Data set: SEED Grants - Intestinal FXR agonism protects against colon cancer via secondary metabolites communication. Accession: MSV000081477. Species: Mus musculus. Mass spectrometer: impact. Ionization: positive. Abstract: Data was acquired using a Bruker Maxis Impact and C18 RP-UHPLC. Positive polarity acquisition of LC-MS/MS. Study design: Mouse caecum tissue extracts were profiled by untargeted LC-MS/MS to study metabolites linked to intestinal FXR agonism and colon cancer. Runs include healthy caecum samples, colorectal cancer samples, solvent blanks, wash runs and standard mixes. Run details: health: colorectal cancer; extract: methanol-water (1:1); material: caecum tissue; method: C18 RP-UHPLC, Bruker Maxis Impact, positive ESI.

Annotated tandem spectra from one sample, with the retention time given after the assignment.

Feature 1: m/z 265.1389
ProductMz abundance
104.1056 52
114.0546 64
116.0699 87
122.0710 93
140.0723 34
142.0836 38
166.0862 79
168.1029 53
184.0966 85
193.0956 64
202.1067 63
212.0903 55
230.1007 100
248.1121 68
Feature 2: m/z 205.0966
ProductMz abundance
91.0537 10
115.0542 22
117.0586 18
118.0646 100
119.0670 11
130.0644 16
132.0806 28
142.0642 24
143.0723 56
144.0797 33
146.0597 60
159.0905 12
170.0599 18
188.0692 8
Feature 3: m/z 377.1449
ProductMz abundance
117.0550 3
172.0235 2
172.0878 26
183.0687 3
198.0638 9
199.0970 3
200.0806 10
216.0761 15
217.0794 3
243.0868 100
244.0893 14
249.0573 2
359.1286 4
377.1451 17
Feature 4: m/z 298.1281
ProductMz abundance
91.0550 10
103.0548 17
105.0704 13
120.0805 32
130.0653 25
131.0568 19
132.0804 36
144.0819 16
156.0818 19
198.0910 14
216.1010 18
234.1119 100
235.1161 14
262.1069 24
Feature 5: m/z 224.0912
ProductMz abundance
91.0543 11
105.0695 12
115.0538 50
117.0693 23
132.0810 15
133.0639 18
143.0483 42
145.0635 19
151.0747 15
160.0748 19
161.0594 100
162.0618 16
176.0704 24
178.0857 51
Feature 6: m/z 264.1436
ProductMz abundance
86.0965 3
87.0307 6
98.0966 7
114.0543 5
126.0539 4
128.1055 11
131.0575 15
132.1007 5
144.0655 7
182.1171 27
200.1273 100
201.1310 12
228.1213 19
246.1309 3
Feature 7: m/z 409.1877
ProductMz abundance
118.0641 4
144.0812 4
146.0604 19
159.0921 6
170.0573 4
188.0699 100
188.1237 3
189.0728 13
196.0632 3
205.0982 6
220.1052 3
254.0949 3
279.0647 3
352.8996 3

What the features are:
1 (265.1389): The ion is C10H21N2O6+. It comes off at 15 s.
Assigned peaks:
248.1121 C10H18NO6+ (loss of NH3)
230.1007 C10H16NO5+ (loss of H2O + NH3)
212.0903 C10H14NO4+ (loss of 2 H2O + NH3)
202.1067 C9H16NO4+ (loss of CH5NO2)
193.0956 C10H13N2O2+ (loss of H8O4)
184.0966 C9H14NO3+ (loss of CH7NO3)
166.0862 C9H12NO2+ (loss of CH9NO4)
116.0699 C5H10NO2+ (loss of C5H11NO4)
114.0546 C5H8NO2+ (loss of C5H13NO4)
104.1056 C5H14NO+ (loss of C5H7NO5)
2 (205.0966): Neutral formula C11H12N2O2 ([M+H]+); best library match Tryptophan, SMILES NC(Cc1c[nH]c2ccccc12)C(=O)O. It comes off at 51 s.
Assigned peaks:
188.0692 C11H10NO2+ (loss of NH3)
170.0599 C11H8NO+ (loss of H2O + NH3)
159.0905 C10H11N2+ tryptophan immonium
146.0597 C9H8NO+ (loss of C2H5NO)
144.0797 C10H10N+ (loss of CH3NO2)
143.0723 C10H9N+•
142.0642 C10H8N+ (loss of CH5NO2)
132.0806 C9H10N+ (*Cc1c[nH]c2ccccc12)
130.0644 C9H8N+ indolylmethyl (quinolinium)
118.0646 C8H8N+ (*c1c[nH]c2ccccc12)
115.0542 C9H7+ (loss of C2H6N2O2)
91.0537 C7H7+ (loss of C4H6N2O2)
3 (377.1449): [M+H]+ of C17H20N4O6: Riboflavin, Cc1cc2nc3c(=O)[nH]c(=O)nc-3n(CC(O)C(O)C(O)CO)c2cc1C. Class: Pteridines and derivatives. It comes off at 166 s.
Structure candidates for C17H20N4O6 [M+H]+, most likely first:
Riboflavin, Cc1cc2nc3c(=O)[nH]c(=O)nc-3n(CC(O)C(O)C(O)CO)c2cc1C: 0.92
something else: 0.08
Assigned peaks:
377.1451 C17H21N4O6+ (precursor)
243.0868 C12H11N4O2+ (*n1c2nc(=O)[nH]c(=O)c-2nc2cc(C)c(C)cc21)
216.0761 C11H10N3O2+ (loss of C6H11NO4)
200.0806 C11H10N3O+ (loss of C6H11NO5)
172.0878 C12H12O+•
4 (298.1281): Likely formula C14H19NO6 ([M+H]+, ion C14H20NO6+). Class: Carboxylic acids and derivatives. It comes off at 31 s.
Structure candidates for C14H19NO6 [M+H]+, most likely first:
O=C(O)C(Cc1ccccc1)NCC1(O)OCC(O)C1O: 0.28
O=CC(NC(Cc1ccccc1)C(=O)O)C(O)C(O)CO (in silico): 0.05
O=C(O)C(Cc1ccccc1)N=CC(O)C(O)C(O)CO (in silico): 0.03
something else: 0.64
Assigned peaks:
262.1069 C14H16NO4+ (loss of 2 H2O)
234.1119 C13H16NO3+ (loss of CH2O2 + H2O)
216.1010 C13H14NO2+ (loss of CH6O4)
198.0910 C13H12NO+ (loss of CH8O5)
132.0804 C9H10N+ (loss of C5H10O6)
130.0653 C9H8N+ (loss of C5H12O6)
120.0805 C8H10N+ (loss of C6H10O6)
105.0704 C8H9+ (loss of C6H11NO6)
103.0548 C8H7+ (loss of C6H13NO6)
5 (224.0912): Likely formula C11H13NO4 ([M+H]+, ion C11H14NO4+). It comes off at 20 s.
Structure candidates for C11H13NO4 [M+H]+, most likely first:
CC1(C(=O)O)NCCc2cc(O)c(O)cc21: 0.33
CC1NC(C(=O)O)Cc2cc(O)c(O)cc21: 0.17
something else: 0.50
Assigned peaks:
178.0857 C10H12NO2+ (loss of CH2O2)
176.0704 C10H10NO2+ (loss of CH4O2)
161.0594 C10H9O2+ (loss of CH5NO2)
160.0748 C10H10NO+ (loss of CH2O2 + H2O)
151.0747 C9H11O2+ (loss of C2H3NO2)
145.0635 C10H9O+ (loss of CH5NO3)
143.0483 C10H7O+ (loss of CH7NO3)
133.0639 C9H9O+ (loss of C2H5NO3)
132.0810 C9H10N+ (loss of C2H4O4)
117.0693 C9H9+ (loss of C2H5NO4)
115.0538 C9H7+ (loss of C2H7NO4)
105.0695 C8H9+ (loss of C3H5NO4)
91.0543 C7H7+ (loss of C4H7NO4)
6 (264.1436): Likely formula C11H21NO6 ([M+H]+, ion C11H22NO6+). It comes off at 23 s.
Structure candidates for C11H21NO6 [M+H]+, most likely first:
CC(C)CC(NCC(=O)C(O)C(O)CO)C(=O)O: 0.19
CC(C)CC(NCC1(O)OCC(O)C1O)C(=O)O (in silico): 0.16
something else: 0.65
Assigned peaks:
228.1213 C11H18NO4+ (loss of 2 H2O)
200.1273 C10H18NO3+ (loss of CH2O2 + H2O)
182.1171 C10H16NO2+ (loss of CH6O4)
144.0655 C6H10NO3+ (loss of C5H12O3)
132.1007 C6H14NO2+ (loss of C5H8O4)
126.0539 C6H8NO2+ (loss of C5H14O4)
114.0543 C5H8NO2+ (loss of C6H14O4)
98.0966 C6H12N+ (loss of C5H10O6)
7 (409.1877): The ion is C22H25N4O4+. Class: Indoles and derivatives. It comes off at 53 s.
Structure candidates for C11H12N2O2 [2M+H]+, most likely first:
Tryptophan, NC(Cc1c[nH]c2ccccc12)C(=O)O: 0.30
something else: 0.70
Assigned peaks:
188.0699 C11H10NO2+
159.0921 C10H11N2+
146.0604 C9H8NO+
144.0812 C10H10N+
